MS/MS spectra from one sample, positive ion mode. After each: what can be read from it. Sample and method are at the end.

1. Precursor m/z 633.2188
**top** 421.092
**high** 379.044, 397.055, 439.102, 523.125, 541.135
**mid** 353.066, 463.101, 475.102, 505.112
Unknown. RT 5.7 min.

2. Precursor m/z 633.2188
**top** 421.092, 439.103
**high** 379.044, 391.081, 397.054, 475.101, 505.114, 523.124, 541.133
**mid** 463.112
No confident match or formula. RT 5.7 min.

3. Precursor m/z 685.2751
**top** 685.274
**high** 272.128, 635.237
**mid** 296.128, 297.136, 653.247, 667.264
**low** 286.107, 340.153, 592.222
No annotation. RT 5.6 min.

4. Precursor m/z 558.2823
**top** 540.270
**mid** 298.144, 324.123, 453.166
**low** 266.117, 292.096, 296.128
No annotation. RT 5.6 min.

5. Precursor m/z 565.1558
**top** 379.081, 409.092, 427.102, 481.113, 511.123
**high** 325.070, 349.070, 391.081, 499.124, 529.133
Isoschaftoside, C26H28O14, [M+H]+, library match (level 2). SMILES O=c1cc(-c2ccc(O)cc2)oc2c(C3OC(CO)C(O)C(O)C3O)c(O)c(C3OCC(O)C(O)C3O)c(O)c12 The isomer Schaftoside (O=c1cc(-c2ccc(O)cc2)oc2c(C3OCC(O)C(O)C3O)c(O)c(C3OC(CO)C(O)C(O)C3O)c(O)c12) fits about as well. RT 5.7 min.
Fragment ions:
529.133 C26H25O12+ (loss of 2 H2O)
511.123 C26H23O11+ (loss of 3 H2O)
499.124 C25H23O11+ (loss of CH6O3)
481.113 C25H21O10+ (loss of CH8O4)
427.102 C22H19O9+

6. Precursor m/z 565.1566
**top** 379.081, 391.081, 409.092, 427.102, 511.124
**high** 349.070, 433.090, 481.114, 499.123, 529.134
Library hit: Isoschaftoside; C26H28O14; [M+H]+; O=c1cc(-c2ccc(O)cc2)oc2c(C3OC(CO)C(O)C(O)C3O)c(O)c(C3OCC(O)C(O)C3O)c(O)c12. Alternative with the same formula: Schaftoside (O=c1cc(-c2ccc(O)cc2)oc2c(C3OCC(O)C(O)C3O)c(O)c(C3OC(CO)C(O)C(O)C3O)c(O)c12). RT 5.5 min.
Fragment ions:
529.134 C26H25O12+ (loss of 2 H2O)
511.124 C26H23O11+ (loss of 3 H2O)
499.123 C25H23O11+ (loss of CH6O3)
481.114 C25H21O10+ (loss of CH8O4)
427.102 C22H19O9+

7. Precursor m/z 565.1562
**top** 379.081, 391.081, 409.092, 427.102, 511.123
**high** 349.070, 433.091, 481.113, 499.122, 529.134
Level 2: Isoschaftoside | C26H28O14 | [M+H]+ | O=c1cc(-c2ccc(O)cc2)oc2c(C3OC(CO)C(O)C(O)C3O)c(O)c(C3OCC(O)C(O)C3O)c(O)c12 Alternative with the same formula: Schaftoside (O=c1cc(-c2ccc(O)cc2)oc2c(C3OCC(O)C(O)C3O)c(O)c(C3OC(CO)C(O)C(O)C3O)c(O)c12). RT 5.7 min.
Fragment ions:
529.134 C26H25O12+ (loss of 2 H2O)
511.123 C26H23O11+ (loss of 3 H2O)
481.113 C25H21O10+ (loss of CH8O4)
427.102 C22H19O9+

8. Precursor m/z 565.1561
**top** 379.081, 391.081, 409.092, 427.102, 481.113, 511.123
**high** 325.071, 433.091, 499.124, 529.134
[M+H]+ of Isoschaftoside (C26H28O14); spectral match. c1cc(-c2cc(=O)c3c(O)c(C4OCC(O)C(O)C4O)c(O)c(C4OC(CO)C(O)C(O)C4O)c3o2)ccc1O The isomer Schaftoside (O=c1cc(-c2ccc(O)cc2)oc2c(C3OCC(O)C(O)C3O)c(O)c(C3OC(CO)C(O)C(O)C3O)c(O)c12) fits about as well. Compound class: Flavonoids. RT 5.6 min.
Fragment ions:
529.134 C26H25O12+ (loss of 2 H2O)
511.123 C26H23O11+ (loss of 3 H2O)
499.124 C25H23O11+ (loss of CH6O3)
481.113 C25H21O10+ (loss of CH8O4)
433.091 C24H17O8+
427.102 C22H19O9+
325.071 C18H13O6+

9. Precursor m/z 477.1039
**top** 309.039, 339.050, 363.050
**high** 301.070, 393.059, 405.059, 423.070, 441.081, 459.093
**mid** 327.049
C22H21O12+; most likely C22H20O12 as [M+H]+. No structure assigned. RT 5.7 min.
Candidates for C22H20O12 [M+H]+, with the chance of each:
Cc1c(C(=O)O)c(O)cc2c1C(=O)c1c(cc(O)c(C3OC(CO)C(O)C(O)C3O)c1O)C2=O (0.30)
other (0.70)
Fragment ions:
459.093 C22H19O11+ (loss of H2O)
441.081 C22H17O10+ (loss of 2 H2O)
423.070 C22H15O9+ (loss of 3 H2O)
363.050 C20H11O7+
339.050 C18H11O7+
327.049 C17H11O7+
309.039 C17H9O6+
301.070 C16H13O6+

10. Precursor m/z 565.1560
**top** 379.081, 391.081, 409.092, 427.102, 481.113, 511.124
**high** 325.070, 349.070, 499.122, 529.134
C26H28O14, seen as [M+H]+. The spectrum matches Isoschaftoside, O=c1cc(-c2ccc(O)cc2)oc2c(C3OC(CO)C(O)C(O)C3O)c(O)c(C3OCC(O)C(O)C3O)c(O)c12 (MSI level 2). Could also be Schaftoside (O=c1cc(-c2ccc(O)cc2)oc2c(C3OCC(O)C(O)C3O)c(O)c(C3OC(CO)C(O)C(O)C3O)c(O)c12). Compound class: Flavonoids. RT 5.6 min.
Fragment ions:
529.134 C26H25O12+ (loss of 2 H2O)
511.124 C26H23O11+ (loss of 3 H2O)
481.113 C25H21O10+ (loss of CH8O4)
427.102 C22H19O9+

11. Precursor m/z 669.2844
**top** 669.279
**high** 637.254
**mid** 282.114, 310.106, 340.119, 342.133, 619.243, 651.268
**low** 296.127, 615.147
Unassigned. RT 5.6 min.

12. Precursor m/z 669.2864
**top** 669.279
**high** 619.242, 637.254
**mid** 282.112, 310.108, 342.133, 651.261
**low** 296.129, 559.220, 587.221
No confident match or formula. RT 5.6 min.

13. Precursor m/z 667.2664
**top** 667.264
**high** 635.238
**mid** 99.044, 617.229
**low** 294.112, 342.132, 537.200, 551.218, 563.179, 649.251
Not annotated. RT 5.6 min.

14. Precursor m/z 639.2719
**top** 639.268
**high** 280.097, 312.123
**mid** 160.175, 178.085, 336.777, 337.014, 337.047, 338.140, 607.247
Unassigned. RT 5.6 min.

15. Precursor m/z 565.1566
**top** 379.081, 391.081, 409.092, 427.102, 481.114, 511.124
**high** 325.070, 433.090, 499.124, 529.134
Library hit: Isoschaftoside; C26H28O14; [M+H]+; c1cc(O)ccc1-c1cc(=O)c2c(O)c(C3OCC(O)C(O)C3O)c(O)c(C3OC(CO)C(O)C(O)C3O)c2o1. Alternative with the same formula: Schaftoside (O=c1cc(-c2ccc(O)cc2)oc2c(C3OCC(O)C(O)C3O)c(O)c(C3OC(CO)C(O)C(O)C3O)c(O)c12). RT 5.8 min.
Fragment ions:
529.134 C26H25O12+ (loss of 2 H2O)
511.124 C26H23O11+ (loss of 3 H2O)
499.124 C25H23O11+ (loss of CH6O3)
481.114 C25H21O10+ (loss of CH8O4)
427.102 C22H19O9+
325.070 C18H13O6+

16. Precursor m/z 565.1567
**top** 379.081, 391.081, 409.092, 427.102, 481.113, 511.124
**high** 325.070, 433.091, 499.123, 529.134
Level 2: Isoschaftoside | C26H28O14 | [M+H]+ | O=c1cc(-c2ccc(O)cc2)oc2c(C3OC(CO)C(O)C(O)C3O)c(O)c(C3OCC(O)C(O)C3O)c(O)c12 Alternative with the same formula: Schaftoside (O=c1cc(-c2ccc(O)cc2)oc2c(C3OCC(O)C(O)C3O)c(O)c(C3OC(CO)C(O)C(O)C3O)c(O)c12). Compound class: Phenylpropanoids and polyketides / Flavonoids. RT 5.6 min.
Fragment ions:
529.134 C26H25O12+ (loss of 2 H2O)
511.124 C26H23O11+ (loss of 3 H2O)
499.123 C25H23O11+ (loss of CH6O3)
481.113 C25H21O10+ (loss of CH8O4)
433.091 C24H17O8+
427.102 C22H19O9+
325.070 C18H13O6+

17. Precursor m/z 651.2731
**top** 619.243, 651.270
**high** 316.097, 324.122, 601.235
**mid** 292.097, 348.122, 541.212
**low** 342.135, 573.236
No annotation. RT 5.6 min.

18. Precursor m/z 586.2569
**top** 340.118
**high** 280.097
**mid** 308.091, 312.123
Unknown. RT 5.6 min.

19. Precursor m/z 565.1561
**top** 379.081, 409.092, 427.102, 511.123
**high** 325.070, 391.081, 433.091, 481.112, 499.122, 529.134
Neutral formula C26H28O14 ([M+H]+); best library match Isoschaftoside, SMILES O=c1cc(-c2ccc(O)cc2)oc2c(C3OC(CO)C(O)C(O)C3O)c(O)c(C3OCC(O)C(O)C3O)c(O)c12. Could also be Schaftoside (O=c1cc(-c2ccc(O)cc2)oc2c(C3OCC(O)C(O)C3O)c(O)c(C3OC(CO)C(O)C(O)C3O)c(O)c12). RT 5.7 min.
Fragment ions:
529.134 C26H25O12+ (loss of 2 H2O)
511.123 C26H23O11+ (loss of 3 H2O)
481.112 C25H21O10+ (loss of CH8O4)
433.091 C24H17O8+
427.102 C22H19O9+
325.070 C18H13O6+

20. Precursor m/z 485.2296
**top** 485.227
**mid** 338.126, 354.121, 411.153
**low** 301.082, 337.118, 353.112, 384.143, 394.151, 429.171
No annotation. RT 5.6 min.

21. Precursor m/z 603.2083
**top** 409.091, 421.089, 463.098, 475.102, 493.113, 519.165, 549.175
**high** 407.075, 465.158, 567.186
No confident match or formula. RT 5.7 min.

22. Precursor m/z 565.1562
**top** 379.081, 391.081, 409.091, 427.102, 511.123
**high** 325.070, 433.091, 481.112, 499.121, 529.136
Isoschaftoside, C26H28O14, [M+H]+, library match (level 2). SMILES O=c1cc(-c2ccc(O)cc2)oc2c(C3OC(CO)C(O)C(O)C3O)c(O)c(C3OCC(O)C(O)C3O)c(O)c12 Alternative with the same formula: Schaftoside (O=c1cc(-c2ccc(O)cc2)oc2c(C3OCC(O)C(O)C3O)c(O)c(C3OC(CO)C(O)C(O)C3O)c(O)c12). Class: Phenylpropanoids and polyketides > Flavonoids. RT 5.7 min.
Fragment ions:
529.136 C26H25O12+ (loss of 2 H2O)
511.123 C26H23O11+ (loss of 3 H2O)
433.091 C24H17O8+
427.102 C22H19O9+
325.070 C18H13O6+

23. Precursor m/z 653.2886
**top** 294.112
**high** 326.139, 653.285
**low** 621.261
Unassigned. RT 5.8 min.

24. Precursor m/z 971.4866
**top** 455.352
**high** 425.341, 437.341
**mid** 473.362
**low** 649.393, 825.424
Unknown. RT 5.7 min.

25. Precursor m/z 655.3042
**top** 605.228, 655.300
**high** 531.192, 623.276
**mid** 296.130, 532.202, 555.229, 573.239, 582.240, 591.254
No confident match or formula. RT 5.6 min.

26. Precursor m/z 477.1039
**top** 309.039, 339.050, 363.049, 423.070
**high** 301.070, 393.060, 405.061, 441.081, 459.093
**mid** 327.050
C22H21O12+; most likely C22H20O12 as [M+H]+. No structure assigned. Class: Anthracenes. RT 5.6 min.
Candidates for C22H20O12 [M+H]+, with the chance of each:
Cc1c(C(=O)O)c(O)cc2c1C(=O)c1c(cc(O)c(C3OC(CO)C(O)C(O)C3O)c1O)C2=O (0.30)
other (0.70)
Fragment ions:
459.093 C22H19O11+ (loss of H2O)
441.081 C22H17O10+ (loss of 2 H2O)
423.070 C22H15O9+ (loss of 3 H2O)
405.061 C22H13O8+ (loss of H8O4)
393.060 C21H13O8+ (loss of CH8O4)
363.049 C20H11O7+
339.050 C18H11O7+
327.050 C17H11O7+
309.039 C17H9O6+
301.070 C16H13O6+

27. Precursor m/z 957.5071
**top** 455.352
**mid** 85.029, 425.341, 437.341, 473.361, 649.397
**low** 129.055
C48H77O19+; most likely C48H76O19 as [M+H]+. No structure assigned. RT 5.7 min.
Candidates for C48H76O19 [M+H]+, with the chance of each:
CC1OC(OC2C(OC3C(OC4CCC5(C)C(CCC6(C)C5CC=C5C7CC(C)(C)CC(O)C7(C)CC(=O)C56C)C4(C)CO)OC(C(=O)O)C(O)C3O)OC(CO)C(O)C2O)C(O)C(O)C1O (0.07)
CC1OC(OC2C(OC3C(OC4CCC5(C)C(CCC6(C)C5C(=O)C=C5C7CC(C)(C)CC(O)C7(C)CCC56C)C4(C)CO)OC(C(=O)O)C(O)C3O)OC(CO)C(O)C2O)C(O)C(O)C1O (0.04)
other (0.89)
Fragment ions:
649.397 C36H57O10+
455.352 C30H47O3+
437.341 C30H45O2+
425.341 C29H45O2+
85.029 C4H5O2+

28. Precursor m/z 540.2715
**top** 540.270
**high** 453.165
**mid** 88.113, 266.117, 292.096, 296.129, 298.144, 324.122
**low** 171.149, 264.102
Not annotated. RT 5.6 min.

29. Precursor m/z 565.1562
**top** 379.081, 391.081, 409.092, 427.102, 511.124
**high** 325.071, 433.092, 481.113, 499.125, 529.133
[M+H]+, C26H28O14, O=c1cc(-c2ccc(O)cc2)oc2c(C3OC(CO)C(O)C(O)C3O)c(O)c(C3OCC(O)C(O)C3O)c(O)c12, Isoschaftoside [level 2] Alternative with the same formula: Schaftoside (O=c1cc(-c2ccc(O)cc2)oc2c(C3OCC(O)C(O)C3O)c(O)c(C3OC(CO)C(O)C(O)C3O)c(O)c12). RT 5.7 min.
Fragment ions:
529.133 C26H25O12+ (loss of 2 H2O)
511.124 C26H23O11+ (loss of 3 H2O)
499.125 C25H23O11+ (loss of CH6O3)
481.113 C25H21O10+ (loss of CH8O4)
433.092 C24H17O8+
427.102 C22H19O9+
325.071 C18H13O6+

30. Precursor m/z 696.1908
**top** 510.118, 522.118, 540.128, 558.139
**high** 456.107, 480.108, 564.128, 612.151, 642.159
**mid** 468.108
Not annotated. RT 5.5 min.

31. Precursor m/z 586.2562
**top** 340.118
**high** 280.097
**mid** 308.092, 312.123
Unassigned. RT 5.6 min.

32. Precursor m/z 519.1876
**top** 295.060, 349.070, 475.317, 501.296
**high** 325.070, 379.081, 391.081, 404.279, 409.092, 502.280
Not annotated. RT 5.8 min.

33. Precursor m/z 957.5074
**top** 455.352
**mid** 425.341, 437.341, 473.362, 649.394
C48H77O19+; most likely C48H76O19 as [M+H]+. No structure assigned. RT 5.7 min.
Candidates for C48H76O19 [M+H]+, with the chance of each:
CC1OC(OC2C(OC3C(OC4CCC5(C)C(CCC6(C)C5CC=C5C7CC(C)(C)CC(O)C7(C)CC(=O)C56C)C4(C)CO)OC(C(=O)O)C(O)C3O)OC(CO)C(O)C2O)C(O)C(O)C1O (0.07)
CC1OC(OC2C(OC3C(OC4CCC5(C)C(CCC6(C)C5C(=O)C=C5C7CC(C)(C)CC(O)C7(C)CCC56C)C4(C)CO)OC(C(=O)O)C(O)C3O)OC(CO)C(O)C2O)C(O)C(O)C1O (0.04)
other (0.89)
Fragment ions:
649.394 C36H57O10+
473.362 C30H49O4+
455.352 C30H47O3+
437.341 C30H45O2+
425.341 C29H45O2+

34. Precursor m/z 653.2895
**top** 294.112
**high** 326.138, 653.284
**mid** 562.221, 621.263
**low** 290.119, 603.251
Unknown. RT 5.8 min.

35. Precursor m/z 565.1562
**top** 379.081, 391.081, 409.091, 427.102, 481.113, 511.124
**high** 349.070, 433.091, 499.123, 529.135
Isoschaftoside, C26H28O14, [M+H]+, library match (level 2). SMILES O=c1cc(-c2ccc(O)cc2)oc2c(C3OC(CO)C(O)C(O)C3O)c(O)c(C3OCC(O)C(O)C3O)c(O)c12 Alternative with the same formula: Schaftoside (O=c1cc(-c2ccc(O)cc2)oc2c(C3OCC(O)C(O)C3O)c(O)c(C3OC(CO)C(O)C(O)C3O)c(O)c12). Compound class: Phenylpropanoids and polyketides > Flavonoids. RT 5.6 min.
Fragment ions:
529.135 C26H25O12+ (loss of 2 H2O)
511.124 C26H23O11+ (loss of 3 H2O)
499.123 C25H23O11+ (loss of CH6O3)
481.113 C25H21O10+ (loss of CH8O4)
433.091 C24H17O8+
427.102 C22H19O9+

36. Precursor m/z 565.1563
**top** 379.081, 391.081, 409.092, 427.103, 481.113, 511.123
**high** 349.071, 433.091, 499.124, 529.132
[M+H]+ of Isoschaftoside (C26H28O14); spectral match. C1(O)C(O)COC(c2c(O)c(C3OC(CO)C(O)C(O)C3O)c3oc(-c4ccc(O)cc4)cc(=O)c3c2O)C1O The isomer Schaftoside (O=c1cc(-c2ccc(O)cc2)oc2c(C3OCC(O)C(O)C3O)c(O)c(C3OC(CO)C(O)C(O)C3O)c(O)c12) fits about as well. Compound class: Flavonoids. RT 5.8 min.
Fragment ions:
511.123 C26H23O11+ (loss of 3 H2O)
499.124 C25H23O11+ (loss of CH6O3)
481.113 C25H21O10+ (loss of CH8O4)
433.091 C24H17O8+
427.103 C22H19O9+

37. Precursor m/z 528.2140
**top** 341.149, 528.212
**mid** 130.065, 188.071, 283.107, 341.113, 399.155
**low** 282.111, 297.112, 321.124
Unknown. RT 5.7 min.

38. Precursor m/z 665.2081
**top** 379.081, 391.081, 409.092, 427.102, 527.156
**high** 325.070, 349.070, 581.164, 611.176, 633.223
C31H37O16+; most likely C31H36O16 as [M+H]+. No structure assigned. Class: Flavonoids. RT 5.7 min.
Fragment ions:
611.176 C31H31O13+ (loss of 3 H2O)
581.164 C30H29O12+ (loss of CH8O4)
527.156 C27H27O11+
427.102 C22H19O9+
409.092 C22H17O8+
379.081 C21H15O7+
325.070 C18H13O6+

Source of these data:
Organism or sample type: Erythrina herbacea
MS platform: Orbitrap Fusion
Sample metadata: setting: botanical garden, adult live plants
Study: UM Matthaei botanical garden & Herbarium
Tags: Plant peptides
